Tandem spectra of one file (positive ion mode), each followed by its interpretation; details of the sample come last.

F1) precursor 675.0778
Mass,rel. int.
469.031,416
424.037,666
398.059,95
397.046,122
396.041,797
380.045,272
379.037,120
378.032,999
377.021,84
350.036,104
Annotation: No confident match or formula. Elutes at 1.5 min.

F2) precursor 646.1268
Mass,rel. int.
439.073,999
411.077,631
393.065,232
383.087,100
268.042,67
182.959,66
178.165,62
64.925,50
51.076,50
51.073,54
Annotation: No confident match or formula. Elutes at 1.5 min.

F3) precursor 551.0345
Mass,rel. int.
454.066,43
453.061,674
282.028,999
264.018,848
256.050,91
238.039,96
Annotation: Unassigned. Elutes at 1.6 min.

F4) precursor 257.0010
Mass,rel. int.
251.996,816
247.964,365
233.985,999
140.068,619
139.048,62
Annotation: No annotation. Elutes at 1.6 min.

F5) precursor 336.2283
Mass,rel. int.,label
336.229,756,C18H30N3O3+ (precursor)
319.201,150,C18H27N2O3+ (NH3 lost)
234.124,267,C12H16N3O2+
206.118,999,C12H16NO2+
114.092,110,C6H12NO+
107.049,116,C7H7O+
100.076,146,C5H10NO+
86.097,204,C5H12N+
72.081,271,C4H10N+
70.065,138,C4H8N+
Annotation: Likely formula C18H29N3O3 ([M+H]+, ion C18H30N3O3+). (p = 0.74). Elutes at 1.9 min.
Structure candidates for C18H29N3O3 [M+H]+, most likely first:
  CC(=O)NCCCCNCCCNC(=O)CCc1ccc(O)cc1 (in silico): 15%
  CC(=O)NCCCNCCCCNC(=O)CCc1ccc(O)cc1 (in silico): 3%
  not listed: 82%

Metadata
Source: Mus musculus
Mass spectrometer: Q Exactive
Method: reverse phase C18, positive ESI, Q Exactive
Extract: methanol-water (1:1)
Study: ABX 3D Mouse Plates 1-16
Accession: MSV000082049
